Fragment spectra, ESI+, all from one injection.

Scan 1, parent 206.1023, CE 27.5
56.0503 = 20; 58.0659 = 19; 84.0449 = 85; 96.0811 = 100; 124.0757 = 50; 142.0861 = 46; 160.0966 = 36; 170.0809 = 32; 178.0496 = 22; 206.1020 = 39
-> C8H16NO5+; most likely C8H15NO5 as [M+H]+. No structure assigned.
Ranked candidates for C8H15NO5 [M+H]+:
- 2-(2-hydroxypropylamino)pentanedioic acid, CC(O)CNC(CCC(=O)O)C(=O)O: 0.18
- something else: 0.82
Annotated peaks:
- 206.1020 = C8H16NO5+ precursor
- 170.0809 = C8H12NO3+ (loss of 2 H2O)
- 160.0966 = C7H14NO3+ (loss of CH2O2)
- 142.0861 = C7H12NO2+ (loss of CH2O2 + H2O)
- 124.0757 = C7H10NO+ (loss of CH6O4)
- 96.0811 = C6H10N+
- 84.0449 = C4H6NO+
- 58.0659 = C3H8N+
- 56.0503 = C3H6N+

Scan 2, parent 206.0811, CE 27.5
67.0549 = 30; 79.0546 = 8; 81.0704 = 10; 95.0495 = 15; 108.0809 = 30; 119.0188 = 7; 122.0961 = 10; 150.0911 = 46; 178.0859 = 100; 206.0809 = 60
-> Composition C11H12NO3+; not identified further.
Annotated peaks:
- 206.0809 = C11H12NO3+ precursor
- 178.0859 = C10H12NO2+ (loss of CO)
- 150.0911 = C9H12NO+ (loss of C2O2)
- 122.0961 = C8H12N+ (loss of C3O3)
- 108.0809 = C7H10N+ (loss of C4H2O3)
- 95.0495 = C6H7O+
- 81.0704 = C6H9+
- 79.0546 = C6H7+
- 67.0549 = C5H7+

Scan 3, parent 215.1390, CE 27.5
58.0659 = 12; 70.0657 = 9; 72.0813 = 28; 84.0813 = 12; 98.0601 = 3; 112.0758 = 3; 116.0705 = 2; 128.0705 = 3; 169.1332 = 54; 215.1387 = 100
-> C10H19N2O3+; most likely C10H18N2O3 as [M+H]+. No structure assigned.
Annotated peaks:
- 215.1387 = C10H19N2O3+ precursor
- 169.1332 = C9H17N2O+ (loss of CH2O2)
- 128.0705 = C6H10NO2+ (loss of C4H9NO)
- 116.0705 = C5H10NO2+ (loss of C5H9NO)
- 112.0758 = C6H10NO+
- 98.0601 = C5H8NO+
- 84.0813 = C5H10N+
- 72.0813 = C4H10N+
- 70.0657 = C4H8N+
- 58.0659 = C3H8N+

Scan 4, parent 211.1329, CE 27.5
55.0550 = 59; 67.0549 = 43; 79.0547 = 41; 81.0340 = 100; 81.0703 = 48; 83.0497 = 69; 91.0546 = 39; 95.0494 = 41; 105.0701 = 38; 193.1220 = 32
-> Composition C12H19O3+; not identified further.
Ranked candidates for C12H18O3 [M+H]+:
- 2-furan-octanoic acid, O=C(O)CCCCCCCc1ccco1: 0.47
- something else: 0.53
Annotated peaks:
- 193.1220 = C12H17O2+ (loss of H2O)
- 105.0701 = C8H9+
- 95.0494 = C6H7O+
- 91.0546 = C7H7+
- 83.0497 = C5H7O+
- 81.0703 = C6H9+
- 81.0340 = C5H5O+
- 79.0547 = C6H7+
- 67.0549 = C5H7+
- 55.0550 = C4H7+

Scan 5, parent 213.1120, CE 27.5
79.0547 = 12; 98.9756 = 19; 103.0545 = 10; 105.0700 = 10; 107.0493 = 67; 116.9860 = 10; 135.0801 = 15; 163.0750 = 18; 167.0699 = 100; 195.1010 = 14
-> Composition C11H17O4+; not identified further.
Annotated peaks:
- 195.1010 = C11H15O3+ (loss of H2O)
- 167.0699 = C9H11O3+ (loss of C2H6O)
- 163.0750 = C10H11O2+ (loss of CH6O2)
- 135.0801 = C9H11O+ (loss of C2H6O3)
- 107.0493 = C7H7O+
- 105.0700 = C8H9+
- 103.0545 = C8H7+
- 79.0547 = C6H7+

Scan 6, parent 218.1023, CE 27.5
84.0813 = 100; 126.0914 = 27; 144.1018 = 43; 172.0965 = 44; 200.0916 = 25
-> C9H16NO5+; most likely C9H15NO5 as [M+H]+. No structure assigned. Class: Carboxylic acids and derivatives.
Annotated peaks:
- 200.0916 = C9H14NO4+ (loss of H2O)
- 172.0965 = C8H14NO3+ (loss of CH2O2)
- 144.1018 = C7H14NO2+ (loss of C2H2O3)
- 126.0914 = C7H12NO+ (loss of C2H4O4)
- 84.0813 = C5H10N+

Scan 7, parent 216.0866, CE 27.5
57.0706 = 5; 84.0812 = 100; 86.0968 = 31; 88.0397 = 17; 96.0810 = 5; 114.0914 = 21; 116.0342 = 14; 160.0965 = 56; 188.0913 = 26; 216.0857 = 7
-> C9H14NO5+; most likely C9H13NO5 as [M+H]+. No structure assigned.
Annotated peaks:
- 216.0857 = C9H14NO5+ precursor
- 188.0913 = C8H14NO4+ (loss of CO)
- 160.0965 = C7H14NO3+ (loss of C2O2)
- 116.0342 = C4H6NO3+
- 114.0914 = C6H12NO+
- 96.0810 = C6H10N+
- 88.0397 = C3H6NO2+
- 86.0968 = C5H12N+
- 84.0812 = C5H10N+
- 57.0706 = C4H9+

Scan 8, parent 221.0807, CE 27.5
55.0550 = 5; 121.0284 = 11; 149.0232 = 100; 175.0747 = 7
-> Composition C12H13O4+; not identified further.
Annotated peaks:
- 175.0747 = C11H11O2+ (loss of CH2O2)
- 149.0232 = C8H5O3+ (loss of C4H8O)
- 121.0284 = C7H5O2+
- 55.0550 = C4H7+

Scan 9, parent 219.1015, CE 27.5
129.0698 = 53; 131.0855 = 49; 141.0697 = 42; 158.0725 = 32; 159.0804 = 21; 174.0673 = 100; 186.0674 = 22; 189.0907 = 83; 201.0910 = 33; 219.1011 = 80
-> Composition C13H15O3+; not identified further.
Annotated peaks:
- 219.1011 = C13H15O3+ precursor
- 201.0910 = C13H13O2+ (loss of H2O)
- 189.0907 = C12H13O2+ (loss of CH2O)
- 186.0674 = C12H10O2+•
- 174.0673 = C11H10O2+•
- 159.0804 = C11H11O+ (loss of C2H4O2)
- 158.0725 = C11H10O+•
- 141.0697 = C11H9+ (loss of C2H6O3)
- 131.0855 = C10H11+ (loss of C3H4O3)
- 129.0698 = C10H9+ (loss of C3H6O3)

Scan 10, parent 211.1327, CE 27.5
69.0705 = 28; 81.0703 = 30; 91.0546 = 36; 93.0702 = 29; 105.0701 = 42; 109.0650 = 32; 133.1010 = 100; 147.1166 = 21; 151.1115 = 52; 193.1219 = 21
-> Neutral formula C12H18O3 ([M+H]+); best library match Jasmonic acid, SMILES CCC=CCC1C(=O)CCC1CC(=O)O. Isomers are not excluded.
Annotated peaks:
- 193.1219 = C12H17O2+ (loss of H2O)
- 151.1115 = C10H15O+ (piece *C1CCC(=O)C1CC=CCC)
- 147.1166 = C11H15+ (loss of CH2O2 + H2O)
- 133.1010 = C10H13+ (loss of C2H6O3)
- 109.0650 = C7H9O+
- 105.0701 = C8H9+
- 93.0702 = C7H9+
- 91.0546 = C7H7+
- 81.0703 = C6H9+
- 69.0705 = C5H9+ (piece *CC=CCC)

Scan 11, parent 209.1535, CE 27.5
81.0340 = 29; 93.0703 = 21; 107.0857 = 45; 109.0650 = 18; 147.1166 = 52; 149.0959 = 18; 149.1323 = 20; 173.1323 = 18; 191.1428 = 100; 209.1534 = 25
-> Composition C13H21O2+; not identified further.
Annotated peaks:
- 209.1534 = C13H21O2+ precursor
- 191.1428 = C13H19O+ (loss of H2O)
- 173.1323 = C13H17+ (loss of 2 H2O)
- 149.1323 = C11H17+ (loss of C2H4O2)
- 149.0959 = C10H13O+ (loss of C3H8O)
- 147.1166 = C11H15+ (loss of C2H6O2)
- 109.0650 = C7H9O+
- 107.0857 = C8H11+
- 93.0703 = C7H9+
- 81.0340 = C5H5O+

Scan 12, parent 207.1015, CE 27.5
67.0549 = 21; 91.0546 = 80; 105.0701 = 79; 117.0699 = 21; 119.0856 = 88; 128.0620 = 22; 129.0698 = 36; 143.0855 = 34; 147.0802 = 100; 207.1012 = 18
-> Composition C12H15O3+; not identified further.
Annotated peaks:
- 207.1012 = C12H15O3+ precursor
- 147.0802 = C10H11O+ (loss of C2H4O2)
- 143.0855 = C11H11+ (loss of CH2O2 + H2O)
- 129.0698 = C10H9+ (loss of C2H6O3)
- 128.0620 = C10H8+•
- 119.0856 = C9H11+ (loss of C3H4O3)
- 117.0699 = C9H9+ (loss of C3H6O3)
- 105.0701 = C8H9+
- 91.0546 = C7H7+
- 67.0549 = C5H7+

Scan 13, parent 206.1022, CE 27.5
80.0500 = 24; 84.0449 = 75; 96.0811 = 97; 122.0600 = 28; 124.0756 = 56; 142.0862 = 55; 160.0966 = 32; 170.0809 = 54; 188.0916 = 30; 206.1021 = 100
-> C8H16NO5+; most likely C8H15NO5 as [M+H]+. No structure assigned.
Annotated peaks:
- 206.1021 = C8H16NO5+ precursor
- 188.0916 = C8H14NO4+ (loss of H2O)
- 170.0809 = C8H12NO3+ (loss of 2 H2O)
- 160.0966 = C7H14NO3+ (loss of CH2O2)
- 142.0862 = C7H12NO2+ (loss of CH2O2 + H2O)
- 124.0756 = C7H10NO+ (loss of CH6O4)
- 122.0600 = C7H8NO+ (loss of CH8O4)
- 96.0811 = C6H10N+
- 84.0449 = C4H6NO+
- 80.0500 = C5H6N+

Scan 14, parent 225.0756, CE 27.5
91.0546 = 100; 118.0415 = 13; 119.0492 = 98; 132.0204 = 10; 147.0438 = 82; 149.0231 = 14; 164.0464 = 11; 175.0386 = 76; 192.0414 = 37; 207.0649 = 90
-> Putatively Sinapic acid (C11H12O5, [M+H]+): COc1cc(C=CC(=O)O)cc(OC)c1O Regioisomers cannot be ruled out by MS2.
Annotated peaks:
- 207.0649 = C11H11O4+ (loss of H2O)
- 192.0414 = C10H8O4+•
- 175.0386 = C10H7O3+ (loss of CH6O2)
- 164.0464 = C9H8O3+•
- 149.0231 = C8H5O3+ (loss of C3H8O2)
- 147.0438 = C9H7O2+ coumaroyl acylium
- 119.0492 = C8H7O+
- 118.0415 = C8H6O+•
- 91.0546 = C7H7+ benzyl/tropylium

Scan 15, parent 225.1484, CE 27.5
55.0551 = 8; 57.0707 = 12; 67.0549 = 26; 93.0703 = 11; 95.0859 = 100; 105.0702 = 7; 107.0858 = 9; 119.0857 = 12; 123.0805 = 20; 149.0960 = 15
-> C13H21O3+; most likely C13H20O3 as [M+H]+. No structure assigned.
Annotated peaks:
- 149.0960 = C10H13O+ (loss of C3H8O2)
- 123.0805 = C8H11O+
- 119.0857 = C9H11+
- 107.0858 = C8H11+
- 105.0702 = C8H9+
- 95.0859 = C7H11+
- 93.0703 = C7H9+
- 67.0549 = C5H7+
- 57.0707 = C4H9+
- 55.0551 = C4H7+

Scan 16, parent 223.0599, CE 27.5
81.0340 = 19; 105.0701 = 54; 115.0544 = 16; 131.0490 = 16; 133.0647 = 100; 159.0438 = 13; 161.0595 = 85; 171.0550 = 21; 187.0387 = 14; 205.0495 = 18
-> C11H11O5+; most likely C11H10O5 as [M+H]+. No structure assigned.
Annotated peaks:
- 205.0495 = C11H9O4+ (loss of H2O)
- 187.0387 = C11H7O3+ (loss of 2 H2O)
- 161.0595 = C10H9O2+ (loss of CH2O3)
- 159.0438 = C10H7O2+ (loss of CH2O2 + H2O)
- 133.0647 = C9H9O+ (loss of C2H2O4)
- 131.0490 = C9H7O+ (loss of C2H4O4)
- 115.0544 = C9H7+
- 105.0701 = C8H9+
- 81.0340 = C5H5O+

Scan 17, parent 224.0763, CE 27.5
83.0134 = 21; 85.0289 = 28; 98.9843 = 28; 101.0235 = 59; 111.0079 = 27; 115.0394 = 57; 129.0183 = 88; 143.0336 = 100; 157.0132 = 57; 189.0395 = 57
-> C7H14NO7+; most likely C7H10O7 as [M+NH4]+. No structure assigned.
Annotated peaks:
- 189.0395 = C7H9O6+ (loss of H2O + NH3)
- 157.0132 = C6H5O5+ (loss of CH9NO2)
- 143.0336 = C6H7O4+ (loss of CH7NO3)
- 129.0183 = C5H5O4+ (loss of C2H9NO3)
- 115.0394 = C5H7O3+
- 111.0079 = C5H3O3+
- 101.0235 = C4H5O3+
- 85.0289 = C4H5O2+
- 83.0134 = C4H3O2+

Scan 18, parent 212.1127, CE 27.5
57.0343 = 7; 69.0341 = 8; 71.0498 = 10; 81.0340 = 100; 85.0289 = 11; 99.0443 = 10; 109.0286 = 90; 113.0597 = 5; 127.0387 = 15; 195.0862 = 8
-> Level 3: C7H14O6 | [M+NH4]+ | Quebrachitol or isomer | COC1C(O)C(O)C(O)C(O)C1O. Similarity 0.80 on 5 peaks.
Annotated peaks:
- 127.0387 = C6H7O3+ (loss of CH11NO3)
- 109.0286 = C6H5O2+
- 99.0443 = C5H7O2+
- 85.0289 = C4H5O2+
- 81.0340 = C5H5O+

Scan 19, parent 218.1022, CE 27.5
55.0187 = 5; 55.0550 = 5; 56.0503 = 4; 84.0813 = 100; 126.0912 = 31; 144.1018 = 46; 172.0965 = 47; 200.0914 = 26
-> C9H16NO5+; most likely C9H15NO5 as [M+H]+. No structure assigned.
Annotated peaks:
- 200.0914 = C9H14NO4+ (loss of H2O)
- 172.0965 = C8H14NO3+ (loss of CH2O2)
- 144.1018 = C7H14NO2+ (loss of C2H2O3)
- 126.0912 = C7H12NO+ (loss of C2H4O4)
- 84.0813 = C5H10N+
- 56.0503 = C3H6N+
- 55.0550 = C4H7+
- 55.0187 = C3H3O+

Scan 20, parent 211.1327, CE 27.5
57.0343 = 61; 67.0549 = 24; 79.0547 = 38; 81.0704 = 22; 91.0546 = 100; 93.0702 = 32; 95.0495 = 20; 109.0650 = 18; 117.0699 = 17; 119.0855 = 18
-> Composition C12H19O3+; not identified further.
Annotated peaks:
- 119.0855 = C9H11+ (loss of C3H8O3)
- 117.0699 = C9H9+ (loss of C3H10O3)
- 109.0650 = C7H9O+
- 95.0495 = C6H7O+
- 93.0702 = C7H9+
- 91.0546 = C7H7+
- 81.0704 = C6H9+
- 79.0547 = C6H7+
- 67.0549 = C5H7+
- 57.0343 = C3H5O+

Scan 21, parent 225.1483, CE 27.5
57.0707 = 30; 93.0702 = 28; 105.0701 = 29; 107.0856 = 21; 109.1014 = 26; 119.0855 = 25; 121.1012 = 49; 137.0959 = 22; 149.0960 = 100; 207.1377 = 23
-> C13H21O3+; most likely C13H20O3 as [M+H]+. No structure assigned.
Annotated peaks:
- 207.1377 = C13H19O2+ (loss of H2O)
- 149.0960 = C10H13O+ (loss of C3H8O2)
- 137.0959 = C9H13O+ (loss of C4H8O2)
- 121.1012 = C9H13+
- 119.0855 = C9H11+
- 109.1014 = C8H13+
- 107.0856 = C8H11+
- 105.0701 = C8H9+
- 93.0702 = C7H9+
- 57.0707 = C4H9+

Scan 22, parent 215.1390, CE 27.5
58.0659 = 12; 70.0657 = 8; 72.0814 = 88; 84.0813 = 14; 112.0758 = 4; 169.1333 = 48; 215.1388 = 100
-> C10H19N2O3+; most likely C10H18N2O3 as [M+H]+. No structure assigned.
Annotated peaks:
- 215.1388 = C10H19N2O3+ precursor
- 169.1333 = C9H17N2O+ (loss of CH2O2)
- 112.0758 = C6H10NO+
- 84.0813 = C5H10N+
- 72.0814 = C4H10N+
- 70.0657 = C4H8N+
- 58.0659 = C3H8N+

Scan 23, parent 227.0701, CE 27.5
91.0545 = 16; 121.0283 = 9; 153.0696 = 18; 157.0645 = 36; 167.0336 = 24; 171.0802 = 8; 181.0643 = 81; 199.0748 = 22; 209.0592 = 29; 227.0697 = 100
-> C14H11O3+; most likely C14H10O3 as [M+H]+. No structure assigned.
Ranked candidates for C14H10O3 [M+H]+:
- Dithranol, O=C1c2c(O)cccc2Cc2cccc(O)c21: 0.22
- 2,4,5-phenanthrenetriol, Oc1cc(O)c2c(ccc3cccc(O)c32)c1: 0.14
- something else: 0.64
Annotated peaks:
- 227.0697 = C14H11O3+ precursor
- 209.0592 = C14H9O2+ (loss of H2O)
- 199.0748 = C13H11O2+ (loss of CO)
- 181.0643 = C13H9O+ (loss of CH2O2)
- 171.0802 = C12H11O+ (loss of C2O2)
- 157.0645 = C11H9O+ (loss of C3H2O2)
- 153.0696 = C12H9+ (loss of C2H2O3)
- 121.0283 = C7H5O2+
- 91.0545 = C7H7+

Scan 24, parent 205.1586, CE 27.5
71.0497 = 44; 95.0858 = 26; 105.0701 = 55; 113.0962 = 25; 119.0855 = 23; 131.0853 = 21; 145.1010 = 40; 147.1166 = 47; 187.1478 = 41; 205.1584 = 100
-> Composition C14H21O+; not identified further.
Annotated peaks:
- 205.1584 = C14H21O+ precursor
- 187.1478 = C14H19+ (loss of H2O)
- 147.1166 = C11H15+ (loss of C3H6O)
- 145.1010 = C11H13+ (loss of C3H8O)
- 131.0853 = C10H11+ (loss of C4H10O)
- 119.0855 = C9H11+ (loss of C5H10O)
- 113.0962 = C7H13O+ (loss of C7H8)
- 105.0701 = C8H9+
- 95.0858 = C7H11+
- 71.0497 = C4H7O+

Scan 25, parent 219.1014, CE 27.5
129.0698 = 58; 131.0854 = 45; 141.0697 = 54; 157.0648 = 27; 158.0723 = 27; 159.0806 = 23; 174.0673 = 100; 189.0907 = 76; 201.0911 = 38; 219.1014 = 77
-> Composition C13H15O3+; not identified further.
Annotated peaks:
- 219.1014 = C13H15O3+ precursor
- 201.0911 = C13H13O2+ (loss of H2O)
- 189.0907 = C12H13O2+ (loss of CH2O)
- 174.0673 = C11H10O2+•
- 159.0806 = C11H11O+ (loss of C2H4O2)
- 158.0723 = C11H10O+•
- 157.0648 = C11H9O+ (loss of C2H6O2)
- 141.0697 = C11H9+ (loss of C2H6O3)
- 131.0854 = C10H11+ (loss of C3H4O3)
- 129.0698 = C10H9+ (loss of C3H6O3)

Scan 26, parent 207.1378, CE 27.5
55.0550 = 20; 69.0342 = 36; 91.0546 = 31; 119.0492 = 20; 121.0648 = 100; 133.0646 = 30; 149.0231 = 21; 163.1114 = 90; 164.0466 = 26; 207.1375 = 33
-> Composition C13H19O2+; not identified further.
Annotated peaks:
- 207.1375 = C13H19O2+ precursor
- 163.1114 = C11H15O+ (loss of C2H4O)
- 133.0646 = C9H9O+ (loss of C4H10O)
- 121.0648 = C8H9O+ (loss of C5H10O)
- 119.0492 = C8H7O+ (loss of C5H12O)
- 91.0546 = C7H7+
- 69.0342 = C4H5O+
- 55.0550 = C4H7+

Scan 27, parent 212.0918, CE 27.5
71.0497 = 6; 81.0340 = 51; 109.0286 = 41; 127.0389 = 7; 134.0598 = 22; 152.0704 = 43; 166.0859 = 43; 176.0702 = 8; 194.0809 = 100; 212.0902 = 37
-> C10H14NO4+; most likely C10H13NO4 as [M+H]+. No structure assigned.
Annotated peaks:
- 212.0902 = C10H14NO4+ precursor
- 194.0809 = C10H12NO3+ (loss of H2O)
- 176.0702 = C10H10NO2+ (loss of 2 H2O)
- 166.0859 = C9H12NO2+ (loss of CH2O2)
- 152.0704 = C8H10NO2+ (loss of C2H4O2)
- 134.0598 = C8H8NO+ (loss of C2H6O3)
- 127.0389 = C6H7O3+ (loss of C4H7NO)
- 109.0286 = C6H5O2+
- 81.0340 = C5H5O+
- 71.0497 = C4H7O+

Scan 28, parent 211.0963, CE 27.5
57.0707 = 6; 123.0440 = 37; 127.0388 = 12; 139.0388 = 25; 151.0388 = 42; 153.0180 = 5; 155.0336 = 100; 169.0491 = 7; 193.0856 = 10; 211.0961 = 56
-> C11H15O4+; most likely C11H14O4 as [M+H]+. No structure assigned.
Ranked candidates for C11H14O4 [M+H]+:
- phlorisovalerophenone, CC(C)CC(=O)c1c(O)cc(O)cc1O: 0.33
- something else: 0.67
Annotated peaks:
- 211.0961 = C11H15O4+ precursor
- 193.0856 = C11H13O3+ (loss of H2O)
- 169.0491 = C8H9O4+ (loss of C3H6)
- 155.0336 = C7H7O4+ (loss of C4H8)
- 153.0180 = C7H5O4+ (loss of C4H10)
- 151.0388 = C8H7O3+ (loss of C3H8O)
- 139.0388 = C7H7O3+ (loss of C4H8O)
- 127.0388 = C6H7O3+ (loss of C5H8O)
- 123.0440 = C7H7O2+ (loss of C4H8O2)
- 57.0707 = C4H9+

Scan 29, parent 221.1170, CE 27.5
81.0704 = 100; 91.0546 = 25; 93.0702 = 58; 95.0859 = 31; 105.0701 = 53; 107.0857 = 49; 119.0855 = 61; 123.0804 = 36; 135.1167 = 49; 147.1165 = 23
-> Composition C13H17O3+; not identified further.
Annotated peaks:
- 147.1165 = C11H15+ (loss of C2H2O3)
- 135.1167 = C10H15+ (loss of C3H2O3)
- 123.0804 = C8H11O+ (loss of C5H6O2)
- 119.0855 = C9H11+
- 107.0857 = C8H11+
- 105.0701 = C8H9+
- 95.0859 = C7H11+
- 93.0702 = C7H9+
- 91.0546 = C7H7+
- 81.0704 = C6H9+

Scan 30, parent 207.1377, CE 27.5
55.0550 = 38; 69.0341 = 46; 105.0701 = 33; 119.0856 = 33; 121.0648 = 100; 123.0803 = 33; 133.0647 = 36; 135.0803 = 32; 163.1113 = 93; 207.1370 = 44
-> Composition C13H19O2+; not identified further.
Annotated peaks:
- 207.1370 = C13H19O2+ precursor
- 163.1113 = C11H15O+ (loss of C2H4O)
- 135.0803 = C9H11O+ (loss of C4H8O)
- 133.0647 = C9H9O+ (loss of C4H10O)
- 123.0803 = C8H11O+ (loss of C5H8O)
- 121.0648 = C8H9O+ (loss of C5H10O)
- 119.0856 = C9H11+ (loss of C4H8O2)
- 105.0701 = C8H9+
- 69.0341 = C4H5O+
- 55.0550 = C4H7+

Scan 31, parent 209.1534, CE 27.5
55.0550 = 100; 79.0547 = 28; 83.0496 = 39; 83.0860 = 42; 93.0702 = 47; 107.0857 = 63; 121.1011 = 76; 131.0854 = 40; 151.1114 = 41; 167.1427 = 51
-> Composition C13H21O2+; not identified further.
Annotated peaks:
- 167.1427 = C11H19O+ (loss of C2H2O)
- 151.1114 = C10H15O+ (loss of C3H6O)
- 131.0854 = C10H11+ (loss of C3H10O2)
- 121.1011 = C9H13+ (loss of C4H8O2)
- 107.0857 = C8H11+
- 93.0702 = C7H9+
- 83.0860 = C6H11+
- 83.0496 = C5H7O+
- 79.0547 = C6H7+
- 55.0550 = C4H7+

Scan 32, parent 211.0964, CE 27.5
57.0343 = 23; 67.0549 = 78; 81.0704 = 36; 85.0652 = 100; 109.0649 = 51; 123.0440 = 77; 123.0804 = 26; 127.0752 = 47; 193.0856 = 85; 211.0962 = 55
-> C11H15O4+; most likely C11H14O4 as [M+H]+. No structure assigned.
Ranked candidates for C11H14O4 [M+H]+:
- 1-(2,4,6-trihydroxyphenyl)pentan-1-one, CCCCC(=O)c1c(O)cc(O)cc1O: 0.10
- 2-methylbutanoyl phloroglucinol, CCC(C)C(=O)c1c(O)cc(O)cc1O: 0.05
- something else: 0.85
Annotated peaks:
- 211.0962 = C11H15O4+ precursor
- 193.0856 = C11H13O3+ (loss of H2O)
- 127.0752 = C7H11O2+ (loss of C4H4O2)
- 123.0804 = C8H11O+ (loss of C3H4O3)
- 123.0440 = C7H7O2+ (loss of C4H8O2)
- 109.0649 = C7H9O+
- 85.0652 = C5H9O+
- 81.0704 = C6H9+
- 67.0549 = C5H7+
- 57.0343 = C3H5O+

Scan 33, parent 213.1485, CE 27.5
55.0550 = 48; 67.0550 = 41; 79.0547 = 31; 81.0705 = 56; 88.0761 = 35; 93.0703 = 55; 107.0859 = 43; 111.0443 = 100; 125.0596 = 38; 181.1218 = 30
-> Composition C12H21O3+; not identified further.
Annotated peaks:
- 181.1218 = C11H17O2+ (loss of CH4O)
- 125.0596 = C7H9O2+ (loss of C5H12O)
- 111.0443 = C6H7O2+
- 107.0859 = C8H11+
- 93.0703 = C7H9+
- 81.0705 = C6H9+
- 79.0547 = C6H7+
- 67.0550 = C5H7+
- 55.0550 = C4H7+

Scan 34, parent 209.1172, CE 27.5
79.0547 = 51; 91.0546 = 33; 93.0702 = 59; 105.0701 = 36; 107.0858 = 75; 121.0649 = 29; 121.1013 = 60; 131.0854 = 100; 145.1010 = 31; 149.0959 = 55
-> Composition C12H17O3+; not identified further.
Annotated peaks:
- 149.0959 = C10H13O+ (loss of C2H4O2)
- 145.1010 = C11H13+ (loss of CH2O2 + H2O)
- 131.0854 = C10H11+ (loss of C2H6O3)
- 121.1013 = C9H13+ (loss of C3H4O3)
- 121.0649 = C8H9O+ (loss of C4H8O2)
- 107.0858 = C8H11+
- 105.0701 = C8H9+
- 93.0702 = C7H9+
- 91.0546 = C7H7+
- 79.0547 = C6H7+

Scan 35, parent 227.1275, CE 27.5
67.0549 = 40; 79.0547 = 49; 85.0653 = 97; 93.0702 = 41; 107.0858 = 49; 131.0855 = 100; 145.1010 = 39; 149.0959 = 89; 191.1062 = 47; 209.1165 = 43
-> Level 3: C12H18O4 | [M+H]+ | 12-hydroxyjasmonic acid or isomer | O=C(O)CC1CCC(=O)C1CC=CCCO.
Annotated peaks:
- 209.1165 = C12H17O3+ (loss of H2O)
- 191.1062 = C12H15O2+ (loss of 2 H2O)
- 149.0959 = C10H13O+ (loss of C2H6O3)
- 145.1010 = C11H13+ (loss of CH6O4)
- 131.0855 = C10H11+ (loss of C2H8O4)
- 107.0858 = C8H11+
- 93.0702 = C7H9+
- 85.0653 = C5H9O+
- 79.0547 = C6H7+

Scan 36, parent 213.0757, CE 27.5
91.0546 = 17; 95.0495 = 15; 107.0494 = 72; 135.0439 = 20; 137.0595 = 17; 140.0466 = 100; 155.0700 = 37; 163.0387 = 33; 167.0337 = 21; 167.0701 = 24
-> C10H13O5+; most likely C10H12O5 as [M+H]+. No structure assigned.
Ranked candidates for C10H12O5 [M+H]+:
- Danielone, COc1cc(C(=O)CO)cc(OC)c1O: 0.52
- 2-hydroxy-1-(3-hydroxy-2,4-dimethoxyphenyl)ethanone, COc1ccc(C(=O)CO)c(OC)c1O: 0.03
- something else: 0.45
Annotated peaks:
- 167.0701 = C9H11O3+ (loss of CH2O2)
- 167.0337 = C8H7O4+ (loss of C2H6O)
- 163.0387 = C9H7O3+ (loss of CH6O2)
- 155.0700 = C8H11O3+ (loss of C2H2O2)
- 140.0466 = C7H8O3+•
- 137.0595 = C8H9O2+ (loss of C2H4O3)
- 135.0439 = C8H7O2+ (loss of C2H6O3)
- 107.0494 = C7H7O+
- 95.0495 = C6H7O+
- 91.0546 = C7H7+

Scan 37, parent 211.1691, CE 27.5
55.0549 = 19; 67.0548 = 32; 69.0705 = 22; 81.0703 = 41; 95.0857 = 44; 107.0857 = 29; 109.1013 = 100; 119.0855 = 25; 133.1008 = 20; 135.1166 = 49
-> Composition C13H23O2+; not identified further.
Annotated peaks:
- 135.1166 = C10H15+ (loss of C3H8O2)
- 133.1008 = C10H13+ (loss of C3H10O2)
- 109.1013 = C8H13+
- 107.0857 = C8H11+
- 95.0857 = C7H11+
- 81.0703 = C6H9+
- 69.0705 = C5H9+
- 67.0548 = C5H7+
- 55.0549 = C4H7+

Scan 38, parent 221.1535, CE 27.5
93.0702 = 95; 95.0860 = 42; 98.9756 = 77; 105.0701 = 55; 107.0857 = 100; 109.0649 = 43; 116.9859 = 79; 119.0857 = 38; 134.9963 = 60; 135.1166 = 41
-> Composition C14H21O2+; not identified further.
Annotated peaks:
- 135.1166 = C10H15+ (loss of C4H6O2)
- 119.0857 = C9H11+
- 109.0649 = C7H9O+
- 107.0857 = C8H11+
- 105.0701 = C8H9+
- 95.0860 = C7H11+
- 93.0702 = C7H9+

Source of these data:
Source given for the study: Cercis glabra
Mass spectrometer: Q Exactive
Title: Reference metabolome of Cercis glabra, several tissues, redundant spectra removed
